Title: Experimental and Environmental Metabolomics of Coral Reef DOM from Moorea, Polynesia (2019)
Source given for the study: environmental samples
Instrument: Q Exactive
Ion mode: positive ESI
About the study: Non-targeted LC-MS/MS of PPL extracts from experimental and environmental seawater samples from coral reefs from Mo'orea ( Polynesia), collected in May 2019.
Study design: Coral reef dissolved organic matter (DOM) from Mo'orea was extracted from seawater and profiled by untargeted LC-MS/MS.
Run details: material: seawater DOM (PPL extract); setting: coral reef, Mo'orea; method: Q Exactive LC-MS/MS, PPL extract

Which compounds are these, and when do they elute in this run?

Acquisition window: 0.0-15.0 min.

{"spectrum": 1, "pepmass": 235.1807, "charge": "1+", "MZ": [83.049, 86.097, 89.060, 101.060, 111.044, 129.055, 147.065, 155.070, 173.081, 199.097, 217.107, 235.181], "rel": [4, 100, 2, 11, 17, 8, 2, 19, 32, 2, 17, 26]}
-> Likely formula C14H22N2O ([M+H]+, ion C14H23N2O+). Likely class: Benzene and substituted derivatives. Elutes at 209 s.
Peak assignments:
  83.049 = C5H7O+
  86.097 = C5H12N+
  235.181 = C14H23N2O+ (precursor)

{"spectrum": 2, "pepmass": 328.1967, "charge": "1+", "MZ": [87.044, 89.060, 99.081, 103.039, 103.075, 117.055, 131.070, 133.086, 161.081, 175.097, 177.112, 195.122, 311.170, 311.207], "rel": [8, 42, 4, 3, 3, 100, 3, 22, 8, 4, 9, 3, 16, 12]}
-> Likely formula C13H26O8 ([M+NH4]+, ion C13H30NO8+). Elutes at 233 s.
Peak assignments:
  87.044 = C4H7O2+
  89.060 = C4H9O2+
  99.081 = C6H11O+
  117.055 = C5H9O3+
  133.086 = C6H13O3+
  161.081 = C7H13O4+
  177.112 = C8H17O4+
  311.170 = C13H27O8+ (loss of NH3)
Possible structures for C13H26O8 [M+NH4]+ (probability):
  O=COCCOCCOCCOCCOCCOCCO 45%
  COC(=O)COCCOCCOCCOCCOCCO 11%
  not listed 44%

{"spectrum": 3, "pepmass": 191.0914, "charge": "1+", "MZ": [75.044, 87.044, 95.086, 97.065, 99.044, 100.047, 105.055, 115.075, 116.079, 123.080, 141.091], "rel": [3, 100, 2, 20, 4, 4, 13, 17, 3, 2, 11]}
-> Likely formula C8H14O5 ([M+H]+, ion C8H15O5+). Elutes at 205 s.
Peak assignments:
  87.044 = C4H7O2+
  97.065 = C6H9O+ (loss of C2H6O4)
  99.044 = C5H7O2+ (loss of C3H8O3)
  105.055 = C4H9O3+ (loss of C4H6O2)
  115.075 = C6H11O2+ (loss of C2H4O3)
Possible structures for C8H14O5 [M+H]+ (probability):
  CC(O)CC(=O)OC(C)CC(=O)O 14%
  not listed 86%

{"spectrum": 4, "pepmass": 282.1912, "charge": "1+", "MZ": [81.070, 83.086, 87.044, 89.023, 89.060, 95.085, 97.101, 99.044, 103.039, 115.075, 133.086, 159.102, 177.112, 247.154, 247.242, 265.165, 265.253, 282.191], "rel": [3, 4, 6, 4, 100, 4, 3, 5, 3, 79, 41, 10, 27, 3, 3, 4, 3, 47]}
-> Likely formula C12H24O6 ([M+NH4]+, ion C12H28NO6+). Elutes at 219 s.
Peak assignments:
  87.044 = C4H7O2+
  89.060 = C4H9O2+
  99.044 = C5H7O2+
  115.075 = C6H11O2+
  133.086 = C6H13O3+
  177.112 = C8H17O4+
  265.165 = C12H25O6+ (loss of NH3)
  282.191 = C12H28NO6+ (precursor)
Possible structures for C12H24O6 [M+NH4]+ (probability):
  18-Crown-6, C1COCCOCCOCCOCCOCCO1 11%
  not listed 89%

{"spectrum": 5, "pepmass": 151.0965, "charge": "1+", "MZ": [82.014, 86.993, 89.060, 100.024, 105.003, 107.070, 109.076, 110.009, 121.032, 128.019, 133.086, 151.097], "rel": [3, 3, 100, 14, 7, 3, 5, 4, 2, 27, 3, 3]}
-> Composition C6H15O4+; not identified further. Likely class: Organooxygen compounds. Possibly formed in the source. Elutes at 64 s.
Peak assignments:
  89.060 = C4H9O2+ (loss of C2H6O2)
  151.097 = C6H15O4+ (precursor)

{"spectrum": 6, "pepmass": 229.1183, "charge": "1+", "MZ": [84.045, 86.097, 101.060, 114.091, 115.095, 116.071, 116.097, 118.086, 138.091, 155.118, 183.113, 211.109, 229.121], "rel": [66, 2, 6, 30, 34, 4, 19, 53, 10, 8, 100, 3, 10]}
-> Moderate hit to Pyroglutamylvaline, CC(C)C(NC(=O)C1CCC(=O)N1)C(=O)O; C10H16N2O4 as [M+H]+. The formula is firmer than the structure. Belongs to Organic acids and derivatives > Carboxylic acids and derivatives. Elutes at 154 s.
Peak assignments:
  84.045 = C4H6NO+
  86.097 = C5H12N+
  116.071 = C5H10NO2+
  118.086 = C5H12NO2+
  138.091 = C8H12NO+ (loss of C2H5NO3)
  155.118 = C8H15N2O+ (loss of C2H2O3)
  183.113 = C9H15N2O2+ (loss of CH2O2)
  211.109 = C10H15N2O3+ (loss of H2O)
  229.121 = C10H17N2O4+ (precursor)
